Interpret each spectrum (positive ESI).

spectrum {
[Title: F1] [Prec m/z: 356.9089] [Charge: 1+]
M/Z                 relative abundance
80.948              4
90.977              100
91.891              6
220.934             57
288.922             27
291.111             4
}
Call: Not annotated. Eluted at 4.3 min.

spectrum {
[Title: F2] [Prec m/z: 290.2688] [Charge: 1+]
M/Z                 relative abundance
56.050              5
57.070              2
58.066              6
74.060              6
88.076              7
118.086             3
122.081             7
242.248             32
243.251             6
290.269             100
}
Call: Composition C16H36NO3+; not identified further. Eluted at 4.3 min.
Annotated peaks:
- 290.269: C16H36NO3+ (precursor)
- 242.248: C15H32NO+ (CH4O2 lost)
- 122.081: C4H12NO3+ (C12H24 lost)
- 118.086: C5H12NO2+ (C11H24O lost)
- 88.076: C4H10NO+
- 74.060: C3H8NO+
- 58.066: C3H8N+
- 57.070: C4H9+
- 56.050: C3H6N+

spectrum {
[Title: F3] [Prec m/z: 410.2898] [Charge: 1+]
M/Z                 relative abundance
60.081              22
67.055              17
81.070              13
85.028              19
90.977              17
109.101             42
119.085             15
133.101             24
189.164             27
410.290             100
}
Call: [M+H]+ of CAR 16:3;O, C23H39NO5 (rule-based lipid annotation). Eluted at 4.4 min.
Annotated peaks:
- 410.290: C23H40NO5+ (precursor)
- 189.164: C14H21+
- 133.101: C10H13+
- 119.085: C9H11+
- 109.101: C8H13+
- 85.028: C4H5O2+
- 81.070: C6H9+
- 67.055: C5H7+
- 60.081: C3H10N+

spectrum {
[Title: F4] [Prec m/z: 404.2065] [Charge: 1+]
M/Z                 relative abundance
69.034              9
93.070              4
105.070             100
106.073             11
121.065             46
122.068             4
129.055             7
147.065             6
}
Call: Ion C22H30NO6+, likely [M+NH4]+ of C22H26O6; structure open. Eluted at 4.4 min.
Annotated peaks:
- 147.065: C6H11O4+
- 129.055: C6H9O3+
- 121.065: C8H9O+
- 105.070: C8H9+
- 93.070: C7H9+
- 69.034: C4H5O+
Ranked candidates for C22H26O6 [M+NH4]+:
- 47% Cc1ccc(C2OC3COC(c4ccc(C)cc4)OC3C(C(O)CO)O2)cc1
- 9% Cc1ccc(C2OCC(C(O)C(O)C3COC(c4ccc(C)cc4)O3)O2)cc1
- 4% Cc1ccccc1C1OC2COC(c3ccccc3C)OC2C(C(O)CO)O1
- 3% Cc1ccc(C2OCC(C3OC(c4ccc(C)cc4)OC3C(O)CO)O2)cc1
- 37% none of these

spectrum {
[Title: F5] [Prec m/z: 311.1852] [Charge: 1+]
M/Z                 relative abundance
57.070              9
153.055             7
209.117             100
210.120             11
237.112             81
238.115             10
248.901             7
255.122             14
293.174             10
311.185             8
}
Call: Ion C17H27O5+, likely [M+H]+ of C17H26O5; structure open. Eluted at 4.5 min.
Annotated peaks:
- 311.185: C17H27O5+ (precursor)
- 293.174: C17H25O4+ (H2O lost)
- 255.122: C13H19O5+ (C4H8 lost)
- 237.112: C13H17O4+ (C4H10O lost)
- 209.117: C12H17O3+ (C5H10O2 lost)
- 153.055: C8H9O3+ (C9H18O2 lost)
- 57.070: C4H9+

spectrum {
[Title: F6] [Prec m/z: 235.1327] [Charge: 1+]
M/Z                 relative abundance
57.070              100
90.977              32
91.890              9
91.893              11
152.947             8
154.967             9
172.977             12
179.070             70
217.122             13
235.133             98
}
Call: Ion C14H19O3+, likely [M+H]+ of C14H18O3; structure open. Eluted at 4.6 min.
Annotated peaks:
- 235.133: C14H19O3+ (precursor)
- 217.122: C14H17O2+ (H2O lost)
- 179.070: C10H11O3+ (C4H8 lost)
- 57.070: C4H9+ (C10H10O3 lost)
Ranked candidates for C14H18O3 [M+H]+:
- 9% 7-tert-butyl-5,8-dihydroxy-3,4-dihydro-2H-naphthalen-1-one, CC(C)(C)c1cc(O)c2c(c1O)C(=O)CCC2
- 4% 1-(3-acetyl-5-tert-butyl-2-hydroxyphenyl)ethanone, CC(=O)c1cc(C(C)(C)C)cc(C(C)=O)c1O
- 4% CC(C)(C)c1cc(C(=O)O)c(O)c2c1CCC2
- 83% none of these

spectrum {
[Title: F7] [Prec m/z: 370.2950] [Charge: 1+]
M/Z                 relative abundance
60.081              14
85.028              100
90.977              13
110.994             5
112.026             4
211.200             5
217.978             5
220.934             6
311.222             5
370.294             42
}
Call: Fragments are those of a acylcarnitine. Mass fits CAR 14:1, C21H39NO4, as [M+H]+. Eluted at 4.7 min.
Annotated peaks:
- 370.294: C21H40NO4+ (precursor)
- 311.222: C18H31O4+ (C3H9N lost)
- 85.028: C4H5O2+
- 60.081: C3H10N+

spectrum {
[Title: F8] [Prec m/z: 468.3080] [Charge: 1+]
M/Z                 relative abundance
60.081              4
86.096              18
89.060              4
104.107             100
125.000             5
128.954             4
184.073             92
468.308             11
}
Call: Level 3: LPC 14:0 | C22H46NO7P | [M+H]+. Eluted at 4.8 min.
Annotated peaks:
- 468.308: C22H47NO7P+ (precursor)
- 184.073: C5H15NO4P+
- 125.000: C2H6O4P+
- 104.107: C5H14NO+
- 89.060: C4H9O2+
- 86.096: C5H12N+
- 60.081: C3H10N+

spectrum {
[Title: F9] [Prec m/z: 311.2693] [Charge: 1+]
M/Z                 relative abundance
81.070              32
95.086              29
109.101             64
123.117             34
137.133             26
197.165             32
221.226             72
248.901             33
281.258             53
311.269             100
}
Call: Composition C18H35N2O2+; not identified further. Eluted at 4.8 min.
Annotated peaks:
- 311.269: C18H35N2O2+ (precursor)
- 281.258: C17H33N2O+ (CH2O lost)
- 221.226: C16H29+ (C2H6N2O2 lost)
- 197.165: C11H21N2O+ (C7H14O lost)
- 137.133: C10H17+ (C8H18N2O2 lost)
- 123.117: C9H15+ (C9H20N2O2 lost)
- 109.101: C8H13+
- 95.086: C7H11+
- 81.070: C6H9+

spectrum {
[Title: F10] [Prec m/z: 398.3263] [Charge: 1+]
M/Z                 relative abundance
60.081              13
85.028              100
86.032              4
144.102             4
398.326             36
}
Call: CAR 16:1, C23H43NO4, [M+H]+; acylcarnitine by its class-specific fragments. Eluted at 5.1 min.
Annotated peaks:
- 398.326: C23H44NO4+ (precursor)
- 144.102: C7H14NO2+
- 85.028: C4H5O2+
- 60.081: C3H10N+

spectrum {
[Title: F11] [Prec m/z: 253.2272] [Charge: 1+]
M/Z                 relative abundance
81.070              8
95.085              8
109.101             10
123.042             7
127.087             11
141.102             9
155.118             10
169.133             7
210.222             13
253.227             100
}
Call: Composition C15H29N2O+; not identified further. Eluted at 5.1 min.
Annotated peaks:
- 253.227: C15H29N2O+ (precursor)
- 210.222: C14H28N+ (HNCO lost)
- 169.133: C9H17N2O+ (C6H12 lost)
- 155.118: C8H15N2O+ (C7H14 lost)
- 141.102: C7H13N2O+ (C8H16 lost)
- 127.087: C6H11N2O+ (C9H18 lost)
- 109.101: C8H13+ (C7H16N2O lost)
- 95.085: C7H11+ (C8H18N2O lost)
- 81.070: C6H9+ (C9H20N2O lost)

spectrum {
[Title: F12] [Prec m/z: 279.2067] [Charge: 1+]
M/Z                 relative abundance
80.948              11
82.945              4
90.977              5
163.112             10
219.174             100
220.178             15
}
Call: Ion C16H27N2O2+, likely [M+H]+ of C16H26N2O2; structure open. Eluted at 5.2 min.
Annotated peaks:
- 219.174: C15H23O+ (CH4N2O lost)
- 163.112: C11H15O+ (C5H12N2O lost)
Ranked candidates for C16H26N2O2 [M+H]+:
- 30% (3,5-ditert-butyl-4-hydroxyphenyl)methylurea, CC(C)(C)c1cc(CNC(N)=O)cc(C(C)(C)C)c1O
- 9% CN(Cc1cc(C(C)(C)C)c(O)c(C(C)(C)C)c1)N=O (in silico)
- 61% none of these

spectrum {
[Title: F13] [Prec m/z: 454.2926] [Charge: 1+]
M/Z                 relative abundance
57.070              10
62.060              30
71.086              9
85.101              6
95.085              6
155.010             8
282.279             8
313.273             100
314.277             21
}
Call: Fragments are those of a lysophosphatidylethanolamine. Mass fits LPE 16:0, C21H44NO7P, as [M+H]+. Eluted at 5.3 min.
Annotated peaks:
- 313.273: C19H37O3+ (C2H8NO4P lost)
- 282.279: C18H36NO+ (C3H9O6P lost)
- 155.010: C3H8O5P+
- 95.085: C7H11+
- 85.101: C6H13+
- 71.086: C5H11+
- 62.060: C2H8NO+
- 57.070: C4H9+

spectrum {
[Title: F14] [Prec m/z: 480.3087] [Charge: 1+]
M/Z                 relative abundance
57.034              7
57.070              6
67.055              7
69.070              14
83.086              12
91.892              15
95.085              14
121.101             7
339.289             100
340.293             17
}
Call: lysophosphatidylethanolamine; LPE 18:1; C23H46NO7P; [M+H]+. Eluted at 5.3 min.
Annotated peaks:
- 339.289: C21H39O3+ (C2H8NO4P lost)
- 121.101: C9H13+
- 95.085: C7H11+
- 83.086: C6H11+
- 69.070: C5H9+
- 67.055: C5H7+
- 57.070: C4H9+
- 57.034: C3H5O+

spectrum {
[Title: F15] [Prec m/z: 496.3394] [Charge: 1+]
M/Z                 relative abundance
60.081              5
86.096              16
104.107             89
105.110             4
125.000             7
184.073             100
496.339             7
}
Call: [M+H]+ of LPC 16:0, C24H50NO7P (rule-based lipid annotation). Branching and the place of the chain on the backbone are not determined. Eluted at 5.4 min.
Annotated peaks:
- 496.339: C24H51NO7P+ (precursor)
- 184.073: C5H15NO4P+
- 125.000: C2H6O4P+
- 104.107: C5H14NO+
- 86.096: C5H12N+
- 60.081: C3H10N+

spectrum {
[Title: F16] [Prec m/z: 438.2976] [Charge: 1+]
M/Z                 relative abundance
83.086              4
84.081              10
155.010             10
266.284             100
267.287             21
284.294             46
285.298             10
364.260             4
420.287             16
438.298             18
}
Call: Level 3: C21H44NO6P | [M+H]+ | LPE O-16:1 or isomer. Eluted at 5.4 min.
Annotated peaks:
- 438.298: C21H45NO6P+ (precursor)
- 420.287: C21H43NO5P+ (H2O lost)
- 284.294: C18H38NO+ (C3H7O5P lost)
- 266.284: C18H36N+ (C3H9O6P lost)
- 155.010: C3H8O5P+
- 84.081: C5H10N+
- 83.086: C6H11+

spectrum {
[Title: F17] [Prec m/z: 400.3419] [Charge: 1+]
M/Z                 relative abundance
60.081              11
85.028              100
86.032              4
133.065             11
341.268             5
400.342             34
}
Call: Composition C23H46NO4+; not identified further. Eluted at 5.4 min.
Annotated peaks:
- 400.342: C23H46NO4+ (precursor)
- 341.268: C20H37O4+ (C3H9N lost)
- 133.065: C9H9O+
- 85.028: C4H5O2+
- 60.081: C3H10N+

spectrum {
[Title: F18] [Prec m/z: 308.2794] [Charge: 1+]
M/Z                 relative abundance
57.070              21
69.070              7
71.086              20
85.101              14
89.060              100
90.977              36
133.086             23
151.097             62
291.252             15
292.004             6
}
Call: Ion C16H38NO4+, likely [M+NH4]+ of C16H34O4; structure open. Class: Organooxygen compounds. Eluted at 5.4 min.
Annotated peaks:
- 291.252: C16H35O4+ (NH3 lost)
- 151.097: C6H15O4+ (C10H23N lost)
- 85.101: C6H13+
- 71.086: C5H11+
- 69.070: C5H9+
- 57.070: C4H9+
Ranked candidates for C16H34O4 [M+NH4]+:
- 49% 2-[2-(2-decoxyethoxy)ethoxy]ethanol, CCCCCCCCCCOCCOCCOCCO
- 14% 2-[2-[2-(8-methylnonoxy)ethoxy]ethoxy]ethanol, CC(C)CCCCCCCOCCOCCOCCO
- 6% 2-[2-[2-(3-methylnonoxy)ethoxy]ethoxy]ethanol, CCCCCCC(C)CCOCCOCCOCCO
- 4% 2-[2-[2-(7-methylnonoxy)ethoxy]ethoxy]ethanol, CCC(C)CCCCCCOCCOCCOCCO
- 27% none of these

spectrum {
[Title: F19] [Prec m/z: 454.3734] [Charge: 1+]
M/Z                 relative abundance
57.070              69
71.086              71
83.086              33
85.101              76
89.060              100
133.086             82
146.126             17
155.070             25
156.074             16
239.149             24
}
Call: Ion C23H52NO7+, likely [M+NH4]+ of C23H48O7; structure open. Class: Organooxygen compounds. Eluted at 5.4 min.
Annotated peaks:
- 239.149: C10H23O6+
- 155.070: C8H11O3+
- 133.086: C6H13O3+
- 89.060: C4H9O2+
- 85.101: C6H13+
- 83.086: C6H11+
- 71.086: C5H11+
- 57.070: C4H9+
Ranked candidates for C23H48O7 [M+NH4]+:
- 17% CCCCCCCCCCOCC(C)OCCOCCOCCOCCOCCO (in silico)
- 83% none of these

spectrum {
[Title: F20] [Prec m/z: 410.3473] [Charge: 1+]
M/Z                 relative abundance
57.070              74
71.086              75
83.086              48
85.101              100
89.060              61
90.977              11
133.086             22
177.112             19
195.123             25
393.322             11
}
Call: Ion C21H48NO6+, likely [M+NH4]+ of C21H44O6; structure open. Class: Organooxygen compounds. Eluted at 5.5 min.
Annotated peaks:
- 393.322: C21H45O6+ (NH3 lost)
- 195.123: C8H19O5+
- 85.101: C6H13+
- 83.086: C6H11+
- 71.086: C5H11+
- 57.070: C4H9+
Ranked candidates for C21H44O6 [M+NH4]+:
- 9% CCCCCCCCCCOCC(C)OCCOCCOCCOCCO (in silico)
- 5% CCCCCCCCCCOCCCOCCOCCOCCOCCO (in silico)
- 86% none of these

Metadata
Sample origin: Mus sp.
Instrument: Q Exactive
Preparation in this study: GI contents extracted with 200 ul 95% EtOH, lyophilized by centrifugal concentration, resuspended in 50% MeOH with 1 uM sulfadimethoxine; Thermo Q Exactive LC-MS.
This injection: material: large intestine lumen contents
Dataset: Mice GI lumen contents
Tags: Metabolomics, Mice, Mice GI contents
